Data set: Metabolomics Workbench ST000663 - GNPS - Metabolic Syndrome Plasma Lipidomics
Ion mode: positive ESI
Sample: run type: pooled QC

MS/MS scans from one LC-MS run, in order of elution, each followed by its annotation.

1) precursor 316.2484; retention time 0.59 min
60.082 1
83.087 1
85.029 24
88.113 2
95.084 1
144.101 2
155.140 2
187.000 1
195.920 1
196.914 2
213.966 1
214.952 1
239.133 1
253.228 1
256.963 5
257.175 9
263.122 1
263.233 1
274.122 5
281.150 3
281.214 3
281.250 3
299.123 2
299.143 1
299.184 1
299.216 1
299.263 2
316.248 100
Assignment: Level 3: CAR 10:0 | C17H33NO4 | [M+H]+.
Fragment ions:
85.029 C4H5O2+
88.113 C5H14N+
95.084 C7H11+
144.101 C7H14NO2+
257.175 C14H25O4+ (C3H9N lost)
316.248 C17H34NO4+ precursor

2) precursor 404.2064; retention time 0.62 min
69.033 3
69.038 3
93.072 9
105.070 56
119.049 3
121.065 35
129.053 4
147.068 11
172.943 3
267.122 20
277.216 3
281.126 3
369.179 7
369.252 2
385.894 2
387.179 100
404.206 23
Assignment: Likely formula C22H26O6 ([M+NH4]+, ion C22H30NO6+). Confidence 0.98.
Possible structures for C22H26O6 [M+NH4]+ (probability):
Cc1ccc(C2OC3COC(c4ccc(C)cc4)OC3C(C(O)CO)O2)cc1, p=47%
Cc1cccc(C2OC3COC(c4cccc(C)c4)OC3C(C(O)CO)O2)c1, p=6%
Cc1ccccc1C1OC2COC(c3ccccc3C)OC2C(C(O)CO)O1, p=5%
Cc1ccc(C2OCC(C3OC(c4ccc(C)cc4)OC3C(O)CO)O2)cc1, p=4%
not listed, p=38%
Fragment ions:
105.070 C8H9+
121.065 C8H9O+
129.053 C6H9O3+
267.122 C14H19O5+
387.179 C22H27O6+ (NH3 lost)
404.206 C22H30NO6+ precursor

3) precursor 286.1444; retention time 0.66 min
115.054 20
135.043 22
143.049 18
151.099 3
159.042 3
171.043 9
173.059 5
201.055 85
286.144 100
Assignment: Piperine, C17H19NO3, [M+H]+, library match (level 2). SMILES O=C(C=CC=Cc1ccc2c(c1)OCO2)N1CCCCC1.
Fragment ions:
115.054 C9H7+
135.043 C8H7O2+
143.049 C10H7O+
171.043 C11H7O2+
173.059 C11H9O2+ (piece *C=CC=Cc1ccc2c(c1)OCO2)
201.055 C12H9O3+ (piece *C(=O)C=CC=Cc1ccc2c(c1)OCO2)
286.144 C17H20NO3+ precursor

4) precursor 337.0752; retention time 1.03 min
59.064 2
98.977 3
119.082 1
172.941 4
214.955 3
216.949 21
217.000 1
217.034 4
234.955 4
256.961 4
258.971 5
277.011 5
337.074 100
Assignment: No confident match or formula.

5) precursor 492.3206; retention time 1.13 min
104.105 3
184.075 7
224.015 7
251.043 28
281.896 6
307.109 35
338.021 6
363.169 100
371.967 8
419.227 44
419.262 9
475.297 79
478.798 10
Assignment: Unknown.

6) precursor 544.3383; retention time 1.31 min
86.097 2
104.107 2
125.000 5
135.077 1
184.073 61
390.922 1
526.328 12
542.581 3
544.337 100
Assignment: Level 3: LPC 20:4 | C28H50NO7P | [M+H]+.
Fragment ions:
125.000 C2H6O4P+
184.073 C5H15NO4P+
526.328 C28H49NO6P+ (H2O lost)
544.337 C28H51NO7P+ precursor

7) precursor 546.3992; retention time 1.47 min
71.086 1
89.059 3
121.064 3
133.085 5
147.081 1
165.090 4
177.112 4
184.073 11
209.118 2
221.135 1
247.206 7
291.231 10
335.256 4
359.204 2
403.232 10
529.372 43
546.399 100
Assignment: Likely formula C29H52O8 ([M+NH4]+, ion C29H56NO8+). Confidence 0.99.
Possible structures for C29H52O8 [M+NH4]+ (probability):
CCCCCCC(C)(C)c1ccc(OCCOCCOCCOCCOCCOCCOCCO)cc1, p=31%
CCCCCCCCCc1ccc(OCCOCCOCCOCCOCCOCCOCCO)cc1, p=15%
CCC(C)CCC(CC)c1ccc(OCCOCCOCCOCCOCCOCCOCCO)cc1, p=5%
CC(C)CCCCCCc1ccc(OCCOCCOCCOCCOCCOCCOCCO)cc1, p=4%
not listed, p=45%
Fragment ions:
121.064 C8H9O+
165.090 C10H13O2+
209.118 C12H17O3+
247.206 C17H27O+
291.231 C19H31O2+
403.232 C20H35O8+
529.372 C29H53O8+ (NH3 lost)
546.399 C29H56NO8+ precursor

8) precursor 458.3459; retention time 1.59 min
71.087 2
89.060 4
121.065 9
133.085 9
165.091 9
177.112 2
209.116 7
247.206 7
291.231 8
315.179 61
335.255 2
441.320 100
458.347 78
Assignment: Likely formula C25H44O6 ([M+NH4]+, ion C25H48NO6+). Class: Benzene and substituted derivatives. Confidence 0.99.
Possible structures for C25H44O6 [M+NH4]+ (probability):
CCCCCCC(C)(C)c1ccc(OCCOCCOCCOCCOCCO)cc1, p=50%
CCCCCCCCCc1ccc(OCCOCCOCCOCCOCCO)cc1, p=6%
CCC(C)CCC(CC)c1ccc(OCCOCCOCCOCCOCCO)cc1, p=4%
CCCCCC(C)(CC)c1ccc(OCCOCCOCCOCCOCCO)cc1, p=4%
not listed, p=36%
Fragment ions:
121.065 C8H9O+
165.091 C10H13O2+
209.116 C12H17O3+
247.206 C17H27O+
315.179 C16H27O6+
441.320 C25H45O6+ (NH3 lost)
458.347 C25H48NO6+ precursor

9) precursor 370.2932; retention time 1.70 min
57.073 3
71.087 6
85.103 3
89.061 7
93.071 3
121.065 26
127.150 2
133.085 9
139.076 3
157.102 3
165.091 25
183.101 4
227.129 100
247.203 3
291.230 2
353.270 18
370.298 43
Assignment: Likely formula C21H36O4 ([M+NH4]+, ion C21H40NO4+). Confidence 0.96.
Possible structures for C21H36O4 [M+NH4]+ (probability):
CCCCCCC(C)(C)c1ccc(OCCOCCOCCO)cc1, p=29%
not listed, p=71%
Fragment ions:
121.065 C8H9O+
165.091 C10H13O2+
227.129 C12H19O4+
353.270 C21H37O4+ (NH3 lost)
370.298 C21H40NO4+ precursor

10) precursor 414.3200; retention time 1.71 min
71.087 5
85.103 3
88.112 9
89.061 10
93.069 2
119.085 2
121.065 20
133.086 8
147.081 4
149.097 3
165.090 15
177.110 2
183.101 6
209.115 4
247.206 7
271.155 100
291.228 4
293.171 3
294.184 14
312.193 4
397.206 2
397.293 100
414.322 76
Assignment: Ion formula C23H44NO5+; adduct and structure open. Confidence 1.00.
Fragment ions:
71.087 C5H11+
121.065 C8H9O+
165.090 C10H13O2+
183.101 C10H15O3+
271.155 C14H23O5+
397.293 C23H41O5+ (NH3 lost)
414.322 C23H44NO5+ precursor

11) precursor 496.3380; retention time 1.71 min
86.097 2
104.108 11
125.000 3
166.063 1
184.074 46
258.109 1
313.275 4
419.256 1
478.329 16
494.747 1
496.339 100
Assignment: Fragments are those of a lysophosphatidylcholine. Mass fits LPC 16:0, C24H50NO7P, as [M+H]+.
Fragment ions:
86.097 C5H12N+
104.108 C5H14NO+
125.000 C2H6O4P+
184.074 C5H15NO4P+
313.275 C19H37O3+
478.329 C24H49NO6P+ (H2O lost)
496.339 C24H51NO7P+ precursor

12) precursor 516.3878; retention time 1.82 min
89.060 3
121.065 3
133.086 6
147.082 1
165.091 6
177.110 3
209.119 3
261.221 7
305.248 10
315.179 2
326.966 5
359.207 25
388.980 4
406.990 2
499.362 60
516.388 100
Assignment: Likely formula C28H50O7 ([M+NH4]+, ion C28H54NO7+). Confidence 0.95.
Possible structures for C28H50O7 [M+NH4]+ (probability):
CCCCCCCCCCc1ccc(OCCOCCOCCOCCOCCOCCO)cc1, p=8%
CCCCCCCC(C)(C)c1ccc(OCCOCCOCCOCCOCCOCCO)cc1 (in silico), p=3%
not listed, p=89%
Fragment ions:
121.065 C8H9O+
165.091 C10H13O2+
261.221 C18H29O+
359.207 C18H31O7+
499.362 C28H51O7+ (NH3 lost)
516.388 C28H54NO7+ precursor

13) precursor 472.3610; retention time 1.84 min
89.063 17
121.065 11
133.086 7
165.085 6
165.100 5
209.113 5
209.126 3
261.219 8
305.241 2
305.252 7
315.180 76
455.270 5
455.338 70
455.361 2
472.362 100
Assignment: Likely formula C26H46O6 ([M+NH4]+, ion C26H50NO6+). Confidence 0.96.
Fragment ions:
121.065 C8H9O+
315.180 C16H27O6+
455.338 C26H47O6+ (NH3 lost)
472.362 C26H50NO6+ precursor

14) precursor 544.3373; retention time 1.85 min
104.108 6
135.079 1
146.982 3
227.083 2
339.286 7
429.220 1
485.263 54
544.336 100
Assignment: Likely formula C26H52NO7P ([M+Na]+, ion C26H52NNaO7P+). Confidence 0.94.
Fragment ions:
104.108 C5H14NO+
146.982 C2H5NaO4P+
339.286 C19H40NaO3+
485.263 C23H43NaO7P+ (C3H9N lost)
544.336 C26H52NNaO7P+ precursor

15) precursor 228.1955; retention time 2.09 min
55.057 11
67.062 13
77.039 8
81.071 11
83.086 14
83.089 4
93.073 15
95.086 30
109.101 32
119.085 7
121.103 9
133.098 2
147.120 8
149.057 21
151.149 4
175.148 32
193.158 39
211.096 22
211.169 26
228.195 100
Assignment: Ion formula C13H26NO2+; adduct and structure open. Confidence 1.00.
Fragment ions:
77.039 C6H5+
81.071 C6H9+
83.086 C6H11+
95.086 C7H11+
109.101 C8H13+
119.085 C9H11+
175.148 C13H19+ (2 H2O + NH3 lost)
193.158 C13H21O+ (H2O + NH3 lost)
211.169 C13H23O2+ (NH3 lost)
228.195 C13H26NO2+ precursor

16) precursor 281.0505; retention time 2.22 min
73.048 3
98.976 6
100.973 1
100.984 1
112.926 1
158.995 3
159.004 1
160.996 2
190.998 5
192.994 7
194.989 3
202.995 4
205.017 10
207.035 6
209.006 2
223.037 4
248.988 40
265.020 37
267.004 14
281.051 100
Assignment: Unassigned.

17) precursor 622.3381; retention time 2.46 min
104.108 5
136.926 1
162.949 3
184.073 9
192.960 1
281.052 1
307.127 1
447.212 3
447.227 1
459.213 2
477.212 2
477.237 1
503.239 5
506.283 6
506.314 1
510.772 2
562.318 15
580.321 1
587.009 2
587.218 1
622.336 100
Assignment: Not annotated.

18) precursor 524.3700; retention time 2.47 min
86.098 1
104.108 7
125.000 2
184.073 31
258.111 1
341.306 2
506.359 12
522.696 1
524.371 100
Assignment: [M+H]+ of LPC 18:0, C26H54NO7P (rule-based lipid annotation).
Fragment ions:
104.108 C5H14NO+
125.000 C2H6O4P+
184.073 C5H15NO4P+
341.306 C21H41O3+
506.359 C26H53NO6P+ (H2O lost)
524.371 C26H55NO7P+ precursor

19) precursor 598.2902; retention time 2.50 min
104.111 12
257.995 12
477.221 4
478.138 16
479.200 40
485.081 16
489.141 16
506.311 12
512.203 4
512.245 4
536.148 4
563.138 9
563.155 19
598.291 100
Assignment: Unknown.

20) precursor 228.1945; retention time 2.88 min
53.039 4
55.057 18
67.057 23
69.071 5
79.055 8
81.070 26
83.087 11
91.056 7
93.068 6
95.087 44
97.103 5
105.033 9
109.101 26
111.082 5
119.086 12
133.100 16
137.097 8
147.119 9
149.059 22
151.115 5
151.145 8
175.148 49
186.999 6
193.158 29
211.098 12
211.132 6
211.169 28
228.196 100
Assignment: Ion formula C13H26NO2+; adduct and structure open. Confidence 1.00.
Fragment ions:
53.039 C4H5+
79.055 C6H7+
81.070 C6H9+
95.087 C7H11+
109.101 C8H13+
119.086 C9H11+
133.100 C10H13+ (C3H13NO2 lost)
175.148 C13H19+ (2 H2O + NH3 lost)
193.158 C13H21O+ (H2O + NH3 lost)
211.169 C13H23O2+ (NH3 lost)
228.196 C13H26NO2+ precursor

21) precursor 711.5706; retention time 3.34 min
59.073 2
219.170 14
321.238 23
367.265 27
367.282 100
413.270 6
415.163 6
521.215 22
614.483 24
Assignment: Unknown.

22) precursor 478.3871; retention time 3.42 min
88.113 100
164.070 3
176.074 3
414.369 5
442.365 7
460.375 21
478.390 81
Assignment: Ion formula C29H52NO4+; adduct and structure open. Confidence 0.98.
Fragment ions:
88.113 C5H14N+
442.365 C29H48NO2+ (2 H2O lost)
460.375 C29H50NO3+ (H2O lost)
478.390 C29H52NO4+ precursor
